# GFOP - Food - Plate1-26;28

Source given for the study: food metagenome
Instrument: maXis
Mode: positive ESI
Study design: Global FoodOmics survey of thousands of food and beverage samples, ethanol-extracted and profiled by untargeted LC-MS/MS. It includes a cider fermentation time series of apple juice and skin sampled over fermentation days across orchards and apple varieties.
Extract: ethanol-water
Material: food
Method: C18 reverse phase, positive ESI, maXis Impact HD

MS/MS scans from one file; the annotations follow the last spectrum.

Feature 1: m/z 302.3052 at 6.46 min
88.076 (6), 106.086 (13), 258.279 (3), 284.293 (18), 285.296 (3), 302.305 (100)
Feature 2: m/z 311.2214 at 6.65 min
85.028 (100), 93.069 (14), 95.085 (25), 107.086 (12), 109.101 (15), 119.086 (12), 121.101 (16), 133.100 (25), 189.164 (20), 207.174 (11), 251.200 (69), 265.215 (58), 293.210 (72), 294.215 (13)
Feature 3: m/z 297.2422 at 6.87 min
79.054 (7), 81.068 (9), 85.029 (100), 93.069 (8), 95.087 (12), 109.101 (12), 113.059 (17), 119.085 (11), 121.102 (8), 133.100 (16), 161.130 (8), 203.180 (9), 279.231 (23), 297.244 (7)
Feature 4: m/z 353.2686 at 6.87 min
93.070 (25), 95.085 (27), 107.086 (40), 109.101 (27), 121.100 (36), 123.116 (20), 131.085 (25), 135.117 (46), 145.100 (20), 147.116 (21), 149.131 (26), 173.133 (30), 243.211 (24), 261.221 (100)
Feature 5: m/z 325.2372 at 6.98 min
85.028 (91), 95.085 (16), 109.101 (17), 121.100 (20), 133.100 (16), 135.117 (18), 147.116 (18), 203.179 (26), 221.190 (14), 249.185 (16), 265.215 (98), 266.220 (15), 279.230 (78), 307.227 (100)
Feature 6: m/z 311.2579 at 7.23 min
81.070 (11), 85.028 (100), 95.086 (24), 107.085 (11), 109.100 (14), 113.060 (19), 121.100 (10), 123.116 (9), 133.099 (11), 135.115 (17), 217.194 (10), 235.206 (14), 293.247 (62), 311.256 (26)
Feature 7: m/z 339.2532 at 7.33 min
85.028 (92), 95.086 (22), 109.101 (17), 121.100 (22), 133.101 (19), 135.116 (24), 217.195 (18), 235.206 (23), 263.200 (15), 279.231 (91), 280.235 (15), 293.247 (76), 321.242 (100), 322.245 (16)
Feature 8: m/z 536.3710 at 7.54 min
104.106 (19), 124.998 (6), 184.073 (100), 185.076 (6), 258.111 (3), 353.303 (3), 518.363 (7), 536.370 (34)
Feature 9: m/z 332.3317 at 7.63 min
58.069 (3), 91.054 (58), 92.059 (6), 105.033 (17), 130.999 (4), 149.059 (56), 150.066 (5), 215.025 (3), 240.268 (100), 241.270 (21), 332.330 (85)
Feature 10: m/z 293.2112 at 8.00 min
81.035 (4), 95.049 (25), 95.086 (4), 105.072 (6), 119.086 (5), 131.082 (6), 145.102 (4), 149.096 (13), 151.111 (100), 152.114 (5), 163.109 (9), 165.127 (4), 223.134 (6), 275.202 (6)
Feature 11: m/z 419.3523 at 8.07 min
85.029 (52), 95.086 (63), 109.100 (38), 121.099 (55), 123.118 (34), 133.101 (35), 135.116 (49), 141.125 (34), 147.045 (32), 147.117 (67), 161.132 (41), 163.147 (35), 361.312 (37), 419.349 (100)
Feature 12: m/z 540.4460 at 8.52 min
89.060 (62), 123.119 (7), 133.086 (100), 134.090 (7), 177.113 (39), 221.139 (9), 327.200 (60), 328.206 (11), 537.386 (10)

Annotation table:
1 (302.3052): Composition C18H40NO2+; not identified further. (p = 1.00).
Peaks:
- m/z 258.279 C16H36NO+ loss of C2H4O
- m/z 284.293 C18H38NO+ loss of H2O
- m/z 302.305 C18H40NO2+ precursor
2 (311.2214): Composition C18H31O4+; not identified further.
Peaks:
- m/z 85.028 C4H5O2+
- m/z 93.069 C7H9+
- m/z 95.085 C7H11+
- m/z 107.086 C8H11+
- m/z 109.101 C8H13+
- m/z 119.086 C9H11+ loss of C9H20O4
- m/z 121.101 C9H13+ loss of C9H18O4
- m/z 133.100 C10H13+ loss of C8H18O4
- m/z 189.164 C14H21+ loss of C4H10O4
- m/z 207.174 C14H23O+ loss of C4H8O3
- m/z 251.200 C16H27O2+ loss of C2H4O2
- m/z 265.215 C17H29O2+ loss of CH2O2
- m/z 293.210 C18H29O3+ loss of H2O
3 (297.2422): Composition C18H33O3+; not identified further. (p = 0.99).
Peaks:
- m/z 79.054 C6H7+
- m/z 85.029 C4H5O2+
- m/z 93.069 C7H9+
- m/z 109.101 C8H13+ loss of C10H20O3
- m/z 113.059 C6H9O2+ loss of C12H24O
- m/z 119.085 C9H11+ loss of C9H22O3
- m/z 133.100 C10H13+ loss of C8H20O3
- m/z 203.180 C15H23+ loss of C3H10O3
- m/z 279.231 C18H31O2+ loss of H2O
- m/z 297.244 C18H33O3+ precursor
4 (353.2686): Likely formula C21H36O4 ([M+H]+, ion C21H37O4+). (p = 0.98).
Peaks:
- m/z 93.070 C7H9+
- m/z 95.085 C7H11+
- m/z 107.086 C8H11+
- m/z 109.101 C8H13+
- m/z 123.116 C9H15+
- m/z 131.085 C10H11+
- m/z 135.117 C10H15+
- m/z 145.100 C11H13+
- m/z 147.116 C11H15+
- m/z 173.133 C13H17+ loss of C8H20O4
- m/z 243.211 C18H27+ loss of C3H10O4
- m/z 261.221 C18H29O+ loss of C3H8O3
5 (325.2372): Likely formula C19H32O4 ([M+H]+, ion C19H33O4+).
Peaks:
- m/z 85.028 C4H5O2+
- m/z 95.085 C7H11+
- m/z 109.101 C8H13+
- m/z 121.100 C9H13+
- m/z 133.100 C10H13+ loss of C9H20O4
- m/z 135.117 C10H15+ loss of C9H18O4
- m/z 147.116 C11H15+ loss of C8H18O4
- m/z 203.179 C15H23+ loss of C4H10O4
- m/z 221.190 C15H25O+ loss of C4H8O3
- m/z 249.185 C16H25O2+ loss of C3H8O2
- m/z 265.215 C17H29O2+ loss of C2H4O2
- m/z 279.230 C18H31O2+ loss of CH2O2
- m/z 307.227 C19H31O3+ loss of H2O
Ranked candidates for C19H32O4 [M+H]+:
- nonadecane-2,4,16,18-tetrone, CC(=O)CC(=O)CCCCCCCCCCCC(=O)CC(C)=O: 0.35
- not listed: 0.65
6 (311.2579): Composition C19H35O3+; not identified further. (p = 0.98).
Peaks:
- m/z 81.070 C6H9+
- m/z 85.028 C4H5O2+
- m/z 95.086 C7H11+
- m/z 107.085 C8H11+
- m/z 109.100 C8H13+
- m/z 113.060 C6H9O2+ loss of C13H26O
- m/z 123.116 C9H15+ loss of C10H20O3
- m/z 217.194 C16H25+ loss of C3H10O3
- m/z 235.206 C16H27O+ loss of C3H8O2
- m/z 293.247 C19H33O2+ loss of H2O
- m/z 311.256 C19H35O3+ precursor
7 (339.2532): Likely formula C20H34O4 ([M+H]+, ion C20H35O4+). (p = 0.86).
Peaks:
- m/z 85.028 C4H5O2+
- m/z 95.086 C7H11+
- m/z 109.101 C8H13+
- m/z 121.100 C9H13+
- m/z 133.101 C10H13+
- m/z 135.116 C10H15+
- m/z 217.195 C16H25+ loss of C4H10O4
- m/z 235.206 C16H27O+ loss of C4H8O3
- m/z 263.200 C17H27O2+ loss of C3H8O2
- m/z 279.231 C18H31O2+ loss of C2H4O2
- m/z 293.247 C19H33O2+ loss of CH2O2
- m/z 321.242 C20H33O3+ loss of H2O
Ranked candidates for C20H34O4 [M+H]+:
- icosane-2,4,17,19-tetrone, CC(=O)CC(=O)CCCCCCCCCCCCC(=O)CC(C)=O: 0.15
- not listed: 0.85
8 (536.3710): LPC 19:1, C27H54NO7P, [M+H]+; lysophosphatidylcholine by its class-specific fragments.
Peaks:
- m/z 104.106 C5H14NO+
- m/z 184.073 C5H15NO4P+
- m/z 536.370 C27H55NO7P+ precursor
9 (332.3317): Composition C23H42N+; not identified further.
Peaks:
- m/z 91.054 C7H7+
- m/z 240.268 C16H34N+ loss of C7H8
- m/z 332.330 C23H42N+ precursor
10 (293.2112): Composition C18H29O3+; not identified further.
Peaks:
- m/z 95.049 C6H7O+ loss of C12H22O2
- m/z 95.086 C7H11+ loss of C11H18O3
- m/z 119.086 C9H11+ loss of C9H18O3
- m/z 145.102 C11H13+ loss of C7H16O3
- m/z 149.096 C10H13O+ loss of C8H16O2
- m/z 151.111 C10H15O+ loss of C8H14O2
- m/z 165.127 C11H17O+ loss of C7H12O2
11 (419.3523): Composition C27H47O3+; not identified further.
Peaks:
- m/z 85.029 C4H5O2+
- m/z 95.086 C7H11+
- m/z 109.100 C8H13+
- m/z 133.101 C10H13+
- m/z 135.116 C10H15+
- m/z 147.045 C9H7O2+
- m/z 147.117 C11H15+
- m/z 161.132 C12H17+
- m/z 163.147 C12H19+
- m/z 419.349 C27H47O3+ precursor
Ranked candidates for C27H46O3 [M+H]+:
- 7alpha,25-dihydroxycholesterol, CC(CCCC(C)(C)O)C1CCC2C3C(O)C=C4CC(O)CCC4(C)C3CCC12C: 0.30
- cholest-5-ene-3beta,7alpha,26-triol, CC(CO)CCCC(C)C1CCC2C3C(O)C=C4CC(O)CCC4(C)C3CCC12C: 0.14
- 24S,25-dihydroxycholesterol, CC(CCC(O)C(C)(C)O)C1CCC2C3CC=C4CC(O)CCC4(C)C3CCC12C: 0.11
- not listed: 0.45
12 (540.4460): Composition C28H62NO8+; not identified further. Likely class: Organooxygen compounds.
Peaks:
- m/z 327.200 C14H31O8+
